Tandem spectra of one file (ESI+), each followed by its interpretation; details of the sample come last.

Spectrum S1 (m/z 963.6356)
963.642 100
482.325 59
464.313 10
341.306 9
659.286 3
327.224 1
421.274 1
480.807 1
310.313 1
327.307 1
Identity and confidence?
Composition C46H97N2O14P2+; not identified further. Class: Glycerophospholipids. tR 2.6 min.

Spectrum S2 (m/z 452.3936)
452.392 100 C24H54NO6+ (precursor)
239.149 91 C10H23O6+
435.368 62 C24H51O6+
133.086 20
89.060 11
177.112 6
195.124 4
435.322 2
151.095 2
71.090 1
What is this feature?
Likely formula C24H50O6 ([M+NH4]+, ion C24H54NO6+). Class: Organooxygen compounds. tR 2.6 min.
Ranked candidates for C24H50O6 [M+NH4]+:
- CCCCCCCCCCCCCCOCCOCCOCCOCCOCCO, p=0.43
- CCCCCCCCCCCCC(C)OCCOCCOCCOCCOCCO (in silico), p=0.05
- other, p=0.52

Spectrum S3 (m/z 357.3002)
357.302 100 C21H41O4+ (precursor)
339.290 83 C21H39O3+
265.253 61 C18H33O+
247.241 33 C18H31+
135.115 13
283.261 12 C18H35O2+
121.101 10 C9H13+
149.134 8 C11H17+
95.087 6
81.070 5 C6H9+
83.087 5
177.168 4
340.363 4
69.070 4
109.097 4
341.090 3
97.102 3 C7H13+
111.120 3
55.055 3
67.056 3
151.146 3
93.067 2
165.164 2 C12H21+
191.179 2 C14H23+
298.278 2
163.147 2 C12H19+
79.056 2
107.084 2
59.065 2
57.073 2
205.196 2
298.297 1
199.205 1
256.165 1
340.275 1
123.116 1 C9H15+
What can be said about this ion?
[M+H]+ of MG 18:1, C21H40O4; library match, given at the level the spectrum supports. (monoacylglycerol). tR 2.8 min.

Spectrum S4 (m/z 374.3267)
339.291 100 C21H39O3+
357.299 96 C21H41O4+
265.254 66 C18H33O+
374.326 30 C21H44NO4+ (precursor)
247.242 30 C18H31+
135.117 10 C10H15+
283.264 10 C18H35O2+
121.101 9 C9H13+
95.087 5
149.132 5 C11H17+
69.072 4
83.086 3
81.071 3
165.164 3
109.101 3
67.057 3
93.071 2
97.103 2
153.124 2
163.149 2
151.147 2
177.164 2
107.086 2
123.118 2
55.058 2
208.182 2
167.142 2
79.056 2
139.113 1
205.197 1
111.118 1
339.060 1
57.073 1
191.179 1
291.251 1
71.086 1
Identity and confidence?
Lipid MG 18:1 (C21H40O4, [M+NH4]+); chains and positions are not fixed. tR 2.9 min.

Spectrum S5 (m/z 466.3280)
466.329 100 C23H49NO6P+ (precursor)
294.316 23 C20H40N+
312.325 12 C20H42NO+
448.319 12 C23H47NO5P+
423.294 2
392.301 2
449.387 2
392.281 1
155.010 1 C3H8O5P+
239.156 1
407.299 1
347.231 1
133.085 1
Annotation?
Likely formula C23H48NO6P ([M+H]+, ion C23H49NO6P+). Class: Glycerophospholipids. tR 2.9 min.

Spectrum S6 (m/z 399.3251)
399.325 100 C27H43O2+ (precursor)
381.316 39 C27H41O+
269.191 8 C19H25O+
175.017 4
338.984 4
338.962 3
241.158 3 C17H21O+
256.964 3
299.169 3
353.318 2 C26H41+
273.256 2 C20H33+
363.298 2
250.091 2
197.127 2
251.187 2
255.176 2
59.064 2
173.097 1
159.116 1
121.107 1
257.228 1
145.101 1
211.144 1
210.143 1
173.130 1
337.292 1
229.153 1
268.182 1
281.215 1
109.102 1
382.352 1
209.134 1
195.113 1
185.132 1
215.154 1
171.113 1
Annotation?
Composition C27H43O2+; not identified further. Class: Steroids and steroid derivatives. tR 3.1 min.
Ranked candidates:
- CC(C)CCCC(C)C1CCC2C3=CC=C4CC(O)C5OC5C4(C)C3CCC21C as [M+H]+, p=0.15
- DHCEO, CC(C)CCCC(C)C1CCC2C3=CC(=O)C4(O)CC(O)CCC4(C)C3CCC21C as [M+H-H2O]+, p=0.13
- other, p=0.72

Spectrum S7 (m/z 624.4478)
431.388 100 C29H51O2+
624.446 69 C35H62NO8+ (precursor)
165.091 33 C10H13O2+
607.419 15 C35H59O8+
141.017 1
429.368 1
What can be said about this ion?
Likely formula C35H58O8 ([M+NH4]+, ion C35H62NO8+). Class: Prenol lipids. tR 3.1 min.
Ranked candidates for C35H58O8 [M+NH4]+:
- Cc1c(C)c2c(c(C)c1OC1OC(C(=O)O)C(O)C(O)C1O)CCC(C)(CCCC(C)CCCC(C)CCCC(C)C)O2 (in silico), p=0.23
- other, p=0.77

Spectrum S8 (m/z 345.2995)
327.289 100 C20H39O3+
345.299 31 C20H41O4+ (precursor)
253.252 22 C17H33O+
328.081 7
271.263 7 C17H35O2+
285.168 6
57.073 4
71.088 4
95.086 4
85.102 3
109.102 3
97.102 3
81.072 2
123.118 2
83.086 2
67.055 1
225.008 1
137.132 1
235.244 1
328.280 1
69.071 1
Which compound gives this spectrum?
Composition C20H41O4+; not identified further. Class: Glycerolipids. tR 3.1 min.

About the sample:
Organism or sample type: Mus musculus
Material: liver
Medium: high fat diet for 10 weeks
Method: QTOF positive mode
Genotype: knockout
Project: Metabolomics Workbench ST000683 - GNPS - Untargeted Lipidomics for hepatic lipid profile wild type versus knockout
Keywords: Metabolomics Workbench, ST000683, MS analysis
